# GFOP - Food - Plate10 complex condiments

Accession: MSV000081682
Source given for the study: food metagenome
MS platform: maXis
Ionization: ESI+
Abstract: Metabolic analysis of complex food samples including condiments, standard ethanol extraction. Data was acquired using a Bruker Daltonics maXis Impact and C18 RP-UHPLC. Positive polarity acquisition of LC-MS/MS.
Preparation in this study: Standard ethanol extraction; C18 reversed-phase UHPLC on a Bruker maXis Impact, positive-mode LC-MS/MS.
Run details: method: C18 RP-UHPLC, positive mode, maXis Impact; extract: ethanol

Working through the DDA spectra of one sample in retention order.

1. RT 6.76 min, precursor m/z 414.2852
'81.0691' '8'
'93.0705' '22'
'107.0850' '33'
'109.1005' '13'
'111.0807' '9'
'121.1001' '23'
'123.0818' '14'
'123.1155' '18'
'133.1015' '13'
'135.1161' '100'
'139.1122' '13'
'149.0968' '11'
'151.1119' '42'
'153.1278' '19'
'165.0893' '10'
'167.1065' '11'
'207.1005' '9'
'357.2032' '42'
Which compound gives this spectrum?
C22H40NO6+; most likely C22H36O6 as [M+NH4]+. No structure assigned.
Fragment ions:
- 207.1005 = C12H15O3+
- 167.1065 = C10H15O2+
- 149.0968 = C10H13O+
- 139.1122 = C9H15O+
- 111.0807 = C7H11O+
- 109.1005 = C8H13+
- 107.0850 = C8H11+
- 93.0705 = C7H9+
- 81.0691 = C6H9+

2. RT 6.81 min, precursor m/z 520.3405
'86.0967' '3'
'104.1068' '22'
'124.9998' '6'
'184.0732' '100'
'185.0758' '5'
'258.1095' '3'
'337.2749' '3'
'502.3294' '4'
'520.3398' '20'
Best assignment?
lysophosphatidylcholine; LPC 18:2; C26H50NO7P; [M+H]+.
Fragment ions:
- 520.3398 = precursor
- 502.3294 = C26H49NO6P+ loss of H2O
- 184.0732 = C5H15NO4P+
- 124.9998 = C2H6O4P+
- 104.1068 = C5H14NO+

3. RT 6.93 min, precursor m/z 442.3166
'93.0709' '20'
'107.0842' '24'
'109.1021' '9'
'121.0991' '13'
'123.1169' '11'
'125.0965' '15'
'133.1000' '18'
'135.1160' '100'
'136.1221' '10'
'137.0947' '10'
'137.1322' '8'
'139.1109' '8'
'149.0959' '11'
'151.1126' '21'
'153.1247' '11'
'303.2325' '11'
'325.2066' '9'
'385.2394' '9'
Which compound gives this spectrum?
C24H44NO6+; most likely C24H40O6 as [M+NH4]+. No structure assigned.
Fragment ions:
- 149.0959 = C10H13O+
- 139.1109 = C9H15O+
- 137.1322 = C10H17+
- 125.0965 = C8H13O+
- 109.1021 = C8H13+

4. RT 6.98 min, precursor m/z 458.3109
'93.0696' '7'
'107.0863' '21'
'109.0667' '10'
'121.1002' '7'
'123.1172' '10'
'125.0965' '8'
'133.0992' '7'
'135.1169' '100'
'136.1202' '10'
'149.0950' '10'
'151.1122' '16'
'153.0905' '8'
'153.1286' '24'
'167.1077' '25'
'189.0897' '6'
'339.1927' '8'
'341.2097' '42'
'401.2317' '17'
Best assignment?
C24H44NO7+; most likely C24H40O7 as [M+NH4]+. No structure assigned.
Fragment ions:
- 341.2097 = C22H29O3+ loss of C2H15NO4
- 189.0897 = C12H13O2+
- 153.0905 = C9H13O2+
- 149.0950 = C10H13O+
- 125.0965 = C8H13O+
- 107.0863 = C8H11+
- 93.0696 = C7H9+

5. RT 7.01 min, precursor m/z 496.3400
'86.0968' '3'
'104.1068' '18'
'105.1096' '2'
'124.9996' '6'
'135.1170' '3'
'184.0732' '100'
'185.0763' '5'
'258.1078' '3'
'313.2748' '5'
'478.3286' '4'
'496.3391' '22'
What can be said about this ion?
Lipid: LPC 16:0 (C24H50NO7P, [M+H]+).
Fragment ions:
- 496.3391 = precursor
- 478.3286 = C24H49NO6P+ loss of H2O
- 313.2748 = C19H37O3+ loss of C5H14NO4P
- 184.0732 = C5H15NO4P+
- 124.9996 = C2H6O4P+
- 104.1068 = C5H14NO+

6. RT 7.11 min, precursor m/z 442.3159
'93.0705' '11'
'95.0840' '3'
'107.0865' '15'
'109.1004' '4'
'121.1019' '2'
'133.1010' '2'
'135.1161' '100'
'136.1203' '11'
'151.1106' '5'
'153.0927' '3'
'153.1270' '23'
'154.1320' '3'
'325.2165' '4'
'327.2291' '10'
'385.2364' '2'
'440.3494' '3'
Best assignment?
C24H44NO6+; most likely C24H40O6 as [M+NH4]+. No structure assigned.
Fragment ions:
- 109.1004 = C8H13+
- 107.0865 = C8H11+
- 93.0705 = C7H9+

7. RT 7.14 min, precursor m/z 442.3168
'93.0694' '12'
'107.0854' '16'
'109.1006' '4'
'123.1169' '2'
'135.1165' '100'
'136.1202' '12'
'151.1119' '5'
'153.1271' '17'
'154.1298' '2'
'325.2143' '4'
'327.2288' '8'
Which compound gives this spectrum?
C24H44NO6+; most likely C24H40O6 as [M+NH4]+. No structure assigned.
Fragment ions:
- 107.0854 = C8H11+
- 93.0694 = C7H9+

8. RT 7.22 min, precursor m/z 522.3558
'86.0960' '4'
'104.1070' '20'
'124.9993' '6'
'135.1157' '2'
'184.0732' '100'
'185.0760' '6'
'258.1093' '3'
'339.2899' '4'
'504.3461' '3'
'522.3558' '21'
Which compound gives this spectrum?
Lipid: LPC 18:1 (C26H52NO7P, [M+H]+). Double-bond position and branching are not determined.
Fragment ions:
- 522.3558 = precursor
- 339.2899 = C21H39O3+ loss of C5H14NO4P
- 184.0732 = C5H15NO4P+
- 124.9993 = C2H6O4P+
- 104.1070 = C5H14NO+

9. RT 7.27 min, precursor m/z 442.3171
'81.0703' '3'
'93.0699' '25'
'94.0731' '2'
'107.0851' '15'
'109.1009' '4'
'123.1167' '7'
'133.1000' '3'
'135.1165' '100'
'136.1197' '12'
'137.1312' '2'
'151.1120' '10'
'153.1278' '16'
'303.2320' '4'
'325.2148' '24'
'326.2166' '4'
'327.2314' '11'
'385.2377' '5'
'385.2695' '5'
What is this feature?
C24H44NO6+; most likely C24H40O6 as [M+NH4]+. No structure assigned.
Fragment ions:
- 327.2314 = C22H31O2+ loss of C2H13NO4
- 325.2148 = C22H29O2+ loss of C2H15NO4
- 109.1009 = C8H13+
- 107.0851 = C8H11+
- 93.0699 = C7H9+

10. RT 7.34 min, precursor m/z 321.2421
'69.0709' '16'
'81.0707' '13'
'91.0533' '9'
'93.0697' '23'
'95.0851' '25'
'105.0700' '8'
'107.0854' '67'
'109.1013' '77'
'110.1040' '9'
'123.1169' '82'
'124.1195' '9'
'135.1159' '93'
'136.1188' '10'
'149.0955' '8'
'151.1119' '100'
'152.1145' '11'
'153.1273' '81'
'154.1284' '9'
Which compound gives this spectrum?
Composition C20H33O3+; not identified further.
Fragment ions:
- 149.0955 = C10H13O+ loss of C10H20O2
- 109.1013 = C8H13+
- 107.0854 = C8H11+
- 105.0700 = C8H9+
- 95.0851 = C7H11+
- 93.0697 = C7H9+
- 91.0533 = C7H7+
- 81.0707 = C6H9+

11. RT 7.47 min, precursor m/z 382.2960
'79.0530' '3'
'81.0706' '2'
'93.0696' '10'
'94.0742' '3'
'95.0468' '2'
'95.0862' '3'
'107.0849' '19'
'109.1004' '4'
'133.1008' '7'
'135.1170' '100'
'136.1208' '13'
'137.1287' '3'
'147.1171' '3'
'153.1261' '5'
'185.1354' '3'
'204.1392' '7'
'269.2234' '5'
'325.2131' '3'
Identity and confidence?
C22H40NO4+; most likely C22H36O4 as [M+NH4]+. No structure assigned.
Fragment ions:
- 204.1392 = C13H18NO+ loss of C9H22O3
- 109.1004 = C8H13+
- 107.0849 = C8H11+
- 93.0696 = C7H9+

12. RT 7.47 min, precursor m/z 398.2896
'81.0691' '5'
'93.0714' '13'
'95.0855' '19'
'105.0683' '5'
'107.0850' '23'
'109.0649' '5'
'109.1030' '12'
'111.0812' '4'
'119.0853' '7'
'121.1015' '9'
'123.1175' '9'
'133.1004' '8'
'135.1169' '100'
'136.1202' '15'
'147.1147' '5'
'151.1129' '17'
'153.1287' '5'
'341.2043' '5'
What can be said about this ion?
C22H40NO5+; most likely C22H36O5 as [M+NH4]+. No structure assigned.
Fragment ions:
- 119.0853 = C9H11+
- 111.0812 = C7H11O+
- 109.0649 = C7H9O+
- 107.0850 = C8H11+
- 95.0855 = C7H11+
- 81.0691 = C6H9+

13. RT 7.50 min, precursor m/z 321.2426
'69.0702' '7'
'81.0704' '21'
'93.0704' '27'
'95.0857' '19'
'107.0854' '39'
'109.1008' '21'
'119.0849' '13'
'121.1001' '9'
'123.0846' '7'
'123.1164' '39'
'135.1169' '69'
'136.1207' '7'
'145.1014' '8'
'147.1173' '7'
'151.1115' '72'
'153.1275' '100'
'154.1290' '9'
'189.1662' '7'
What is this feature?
C20H33O3+; most likely C20H32O3 as [M+H]+. No structure assigned.
Fragment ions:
- 147.1173 = C11H15+ loss of C9H18O3
- 145.1014 = C11H13+ loss of C9H20O3
- 119.0849 = C9H11+
- 109.1008 = C8H13+
- 107.0854 = C8H11+
- 95.0857 = C7H11+
- 93.0704 = C7H9+
- 81.0704 = C6H9+
- 69.0702 = C5H9+

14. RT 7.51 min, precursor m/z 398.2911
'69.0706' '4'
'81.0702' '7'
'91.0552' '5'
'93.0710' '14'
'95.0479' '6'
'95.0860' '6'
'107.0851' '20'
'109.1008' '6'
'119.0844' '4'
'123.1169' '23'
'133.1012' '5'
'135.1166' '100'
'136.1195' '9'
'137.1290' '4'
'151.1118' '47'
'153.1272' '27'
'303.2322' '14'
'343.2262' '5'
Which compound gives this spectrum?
C22H40NO5+; most likely C22H36O5 as [M+NH4]+. No structure assigned.
Fragment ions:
- 303.2322 = C20H31O2+ loss of C2H9NO3
- 109.1008 = C8H13+
- 107.0851 = C8H11+
- 95.0860 = C7H11+
- 81.0702 = C6H9+

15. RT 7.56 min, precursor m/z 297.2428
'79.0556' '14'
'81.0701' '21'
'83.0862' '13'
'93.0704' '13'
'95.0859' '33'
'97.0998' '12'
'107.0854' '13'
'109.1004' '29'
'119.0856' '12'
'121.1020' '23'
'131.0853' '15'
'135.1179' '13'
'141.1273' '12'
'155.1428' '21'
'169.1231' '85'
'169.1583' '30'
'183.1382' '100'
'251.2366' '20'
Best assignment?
Composition C18H33O3+; not identified further.
Fragment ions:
- 251.2366 = C17H31O+ loss of CH2O2
- 183.1382 = C11H19O2+ loss of C7H14O
- 169.1583 = C11H21O+ loss of C7H12O2
- 169.1231 = C10H17O2+ loss of C8H16O
- 155.1428 = C10H19O+ loss of C8H14O2
- 141.1273 = C9H17O+ loss of C9H16O2
- 131.0853 = C10H11+ loss of C8H22O3
- 119.0856 = C9H11+ loss of C9H22O3
- 109.1004 = C8H13+ loss of C10H20O3
- 107.0854 = C8H11+ loss of C10H22O3
- 95.0859 = C7H11+
- 93.0704 = C7H9+
- 83.0862 = C6H11+
- 81.0701 = C6H9+

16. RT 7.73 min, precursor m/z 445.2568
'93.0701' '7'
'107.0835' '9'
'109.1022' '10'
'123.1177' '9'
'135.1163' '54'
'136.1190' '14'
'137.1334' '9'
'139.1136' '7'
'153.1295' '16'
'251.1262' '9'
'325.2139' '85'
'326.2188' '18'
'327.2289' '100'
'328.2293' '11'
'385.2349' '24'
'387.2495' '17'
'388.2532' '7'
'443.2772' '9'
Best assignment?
C24H38NaO6+; most likely C24H38O6 as [M+Na]+. No structure assigned.
Fragment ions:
- 387.2495 = C22H36NaO4+ loss of C2H2O2
- 385.2349 = C22H34NaO4+ loss of C2H4O2
- 327.2289 = C20H32NaO2+ loss of C4H6O4
- 137.1334 = C10H17+
- 93.0701 = C7H9+

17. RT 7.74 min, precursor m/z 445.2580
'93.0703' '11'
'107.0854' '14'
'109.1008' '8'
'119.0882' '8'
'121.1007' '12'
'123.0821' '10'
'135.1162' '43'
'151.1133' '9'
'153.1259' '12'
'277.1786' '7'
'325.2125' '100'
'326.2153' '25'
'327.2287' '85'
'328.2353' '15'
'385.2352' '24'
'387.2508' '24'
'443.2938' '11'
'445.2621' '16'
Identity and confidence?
C24H38NaO6+; most likely C24H38O6 as [M+Na]+. No structure assigned. Likely class: Prenol lipids.
Fragment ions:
- 385.2352 = C22H34NaO4+ loss of C2H4O2
- 328.2353 = C20H33NaO2+•
- 327.2287 = C20H32NaO2+ loss of C4H6O4
- 325.2125 = C20H30NaO2+ loss of C4H8O4
- 109.1008 = C8H13+
- 107.0854 = C8H11+
- 93.0703 = C7H9+

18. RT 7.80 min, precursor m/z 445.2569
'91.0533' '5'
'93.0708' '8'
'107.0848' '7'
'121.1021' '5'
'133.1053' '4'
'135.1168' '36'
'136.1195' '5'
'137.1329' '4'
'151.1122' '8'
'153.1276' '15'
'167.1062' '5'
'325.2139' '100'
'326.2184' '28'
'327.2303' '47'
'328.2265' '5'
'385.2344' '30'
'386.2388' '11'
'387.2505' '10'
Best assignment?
C24H38NaO6+; most likely C24H38O6 as [M+Na]+. No structure assigned.
Fragment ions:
- 385.2344 = C22H34NaO4+ loss of C2H4O2
- 167.1062 = C10H15O2+
- 137.1329 = C10H17+
- 107.0848 = C8H11+
- 91.0533 = C7H7+

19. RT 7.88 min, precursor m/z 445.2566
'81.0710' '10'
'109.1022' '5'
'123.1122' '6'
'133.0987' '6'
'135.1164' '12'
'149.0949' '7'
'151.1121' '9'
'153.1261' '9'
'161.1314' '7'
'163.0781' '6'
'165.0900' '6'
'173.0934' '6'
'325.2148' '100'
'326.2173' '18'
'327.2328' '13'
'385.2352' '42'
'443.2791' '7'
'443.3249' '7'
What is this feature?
C24H38NaO6+; most likely C24H38O6 as [M+Na]+. No structure assigned.
Fragment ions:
- 385.2352 = C22H34NaO4+ loss of C2H4O2
- 327.2328 = C22H31O2+ loss of C2H7NaO4
- 173.0934 = C10H14NaO+
- 165.0900 = C10H13O2+
- 161.1314 = C12H17+

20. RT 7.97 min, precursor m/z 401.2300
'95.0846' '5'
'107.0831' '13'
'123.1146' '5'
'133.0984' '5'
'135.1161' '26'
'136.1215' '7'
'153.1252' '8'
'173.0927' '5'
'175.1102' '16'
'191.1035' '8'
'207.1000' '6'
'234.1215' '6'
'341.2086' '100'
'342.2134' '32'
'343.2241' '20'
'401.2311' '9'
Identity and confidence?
C22H34NaO5+; most likely C22H34O5 as [M+Na]+. No structure assigned.
Fragment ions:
- 401.2311 = precursor
- 343.2241 = C20H32NaO3+ loss of C2H2O2
- 341.2086 = C20H30NaO3+ loss of C2H4O2
- 207.1000 = C10H16NaO3+ loss of C12H18O2
- 191.1035 = C10H16NaO2+
- 175.1102 = C10H16NaO+
- 173.0927 = C10H14NaO+
- 95.0846 = C7H11+

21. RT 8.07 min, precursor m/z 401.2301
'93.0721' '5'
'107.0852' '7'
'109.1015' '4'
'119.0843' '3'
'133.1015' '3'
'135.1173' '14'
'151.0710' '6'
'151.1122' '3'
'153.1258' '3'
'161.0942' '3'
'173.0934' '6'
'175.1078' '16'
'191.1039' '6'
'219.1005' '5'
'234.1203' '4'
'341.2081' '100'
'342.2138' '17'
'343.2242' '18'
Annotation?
C22H34NaO5+; most likely C22H34O5 as [M+Na]+. No structure assigned.
Fragment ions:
- 343.2242 = C20H32NaO3+ loss of C2H2O2
- 341.2081 = C20H30NaO3+ loss of C2H4O2
- 219.1005 = C13H15O3+ loss of C9H19NaO2
- 191.1039 = C10H16NaO2+
- 173.0934 = C10H14NaO+
- 107.0852 = C8H11+

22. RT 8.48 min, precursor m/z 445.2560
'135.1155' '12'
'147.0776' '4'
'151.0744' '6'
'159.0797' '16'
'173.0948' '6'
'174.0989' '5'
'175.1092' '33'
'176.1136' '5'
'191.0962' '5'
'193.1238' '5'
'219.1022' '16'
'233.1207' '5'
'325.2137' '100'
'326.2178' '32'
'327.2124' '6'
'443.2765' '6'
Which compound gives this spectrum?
C24H38NaO6+; most likely C24H38O6 as [M+Na]+. No structure assigned. Likely class: Prenol lipids.
Fragment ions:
- 327.2124 = C16H32NaO5+ loss of C8H6O
- 325.2137 = C20H30NaO2+ loss of C4H8O4
- 219.1022 = C13H15O3+
- 175.1092 = C10H16NaO+
- 159.0797 = C11H11O+
- 151.0744 = C9H11O2+
- 147.0776 = C8H12NaO+

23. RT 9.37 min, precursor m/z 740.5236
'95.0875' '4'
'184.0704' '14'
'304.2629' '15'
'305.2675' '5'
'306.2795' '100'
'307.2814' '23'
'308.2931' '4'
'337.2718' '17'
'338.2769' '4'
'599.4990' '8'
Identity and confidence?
Composition C41H75NO8P+; not identified further.
Fragment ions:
- 337.2718 = C21H37O3+
- 306.2795 = C20H36NO+
- 304.2629 = C20H34NO+

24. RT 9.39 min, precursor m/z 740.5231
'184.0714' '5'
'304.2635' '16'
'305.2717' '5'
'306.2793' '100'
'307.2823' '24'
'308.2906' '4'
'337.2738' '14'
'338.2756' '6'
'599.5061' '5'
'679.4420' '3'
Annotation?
Composition C41H75NO8P+; not identified further.
Fragment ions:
- 599.5061 = C39H67O4+ loss of C2H8NO4P
- 337.2738 = C21H37O3+
- 306.2793 = C20H36NO+
- 304.2635 = C20H34NO+

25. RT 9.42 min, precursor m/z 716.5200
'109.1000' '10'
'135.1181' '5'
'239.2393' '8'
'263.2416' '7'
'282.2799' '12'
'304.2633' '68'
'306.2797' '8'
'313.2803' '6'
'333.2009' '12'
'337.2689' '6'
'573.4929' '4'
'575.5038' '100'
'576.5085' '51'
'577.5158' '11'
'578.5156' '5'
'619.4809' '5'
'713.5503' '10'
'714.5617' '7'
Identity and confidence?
phosphatidylethanolamine; PE 34:2; C39H74NO8P; [M+H]+. Only the total of carbons and double bonds is known.
Fragment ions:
- 577.5158 = C37H69O4+ loss of C2H6NO4P
- 576.5085 = C33H71NO4P+ loss of C6H4O4
- 575.5038 = C37H67O4+ loss of C2H8NO4P
- 306.2797 = C20H36NO+
- 304.2633 = C20H34NO+
- 282.2799 = C18H36NO+

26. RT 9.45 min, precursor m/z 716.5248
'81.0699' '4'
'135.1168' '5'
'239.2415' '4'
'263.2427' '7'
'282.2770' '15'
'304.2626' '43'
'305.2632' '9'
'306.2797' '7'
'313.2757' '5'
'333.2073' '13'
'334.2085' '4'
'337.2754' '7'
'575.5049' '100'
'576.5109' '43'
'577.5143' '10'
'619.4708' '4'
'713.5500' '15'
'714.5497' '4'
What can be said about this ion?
Level 3: PE 34:2 | C39H74NO8P | [M+H]+.
Fragment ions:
- 619.4708 = C34H68O7P+ loss of C5H7NO
- 575.5049 = C37H67O4+ loss of C2H8NO4P
- 333.2073 = C20H29O4+
- 306.2797 = C20H36NO+
- 304.2626 = C20H34NO+

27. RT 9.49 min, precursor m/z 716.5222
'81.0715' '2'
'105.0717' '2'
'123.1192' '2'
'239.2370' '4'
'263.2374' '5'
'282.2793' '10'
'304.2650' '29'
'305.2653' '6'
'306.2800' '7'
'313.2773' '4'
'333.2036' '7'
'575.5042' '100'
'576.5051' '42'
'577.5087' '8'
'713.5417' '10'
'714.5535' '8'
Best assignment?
[M+H]+ of PE 34:2, C39H74NO8P (rule-based lipid annotation).
Fragment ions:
- 575.5042 = C37H67O4+ loss of C2H8NO4P
- 333.2036 = C20H29O4+
- 306.2800 = C20H36NO+
- 304.2650 = C20H34NO+
- 282.2793 = C18H36NO+
- 263.2374 = C18H31O+
- 239.2370 = C16H31O+

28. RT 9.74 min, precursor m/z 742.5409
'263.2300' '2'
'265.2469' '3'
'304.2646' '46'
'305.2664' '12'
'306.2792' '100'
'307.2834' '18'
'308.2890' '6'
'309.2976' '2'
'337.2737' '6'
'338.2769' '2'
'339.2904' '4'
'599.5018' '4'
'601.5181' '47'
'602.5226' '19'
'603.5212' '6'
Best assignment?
Level 3: PE 36:3 | C41H76NO8P | [M+H]+.
Fragment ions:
- 601.5181 = C39H69O4+ loss of C2H8NO4P
- 599.5018 = C39H67O4+ loss of C2H10NO4P
- 337.2737 = C21H37O3+
- 306.2792 = C20H36NO+
- 304.2646 = C20H34NO+

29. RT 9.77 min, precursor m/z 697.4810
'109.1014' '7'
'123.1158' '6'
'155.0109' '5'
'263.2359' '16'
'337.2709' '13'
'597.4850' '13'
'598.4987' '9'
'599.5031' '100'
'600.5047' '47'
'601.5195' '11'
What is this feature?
C39H70O8P+; most likely C39H69O8P as [M+H]+. No structure assigned. Likely class: Glycerophospholipids.
Fragment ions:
- 601.5195 = C39H69O4+ loss of HO4P
- 599.5031 = C39H67O4+ loss of H3PO4
- 597.4850 = C39H65O4+ loss of H5O4P
- 263.2359 = C18H31O+
- 155.0109 = C3H8O5P+
- 109.1014 = C8H13+
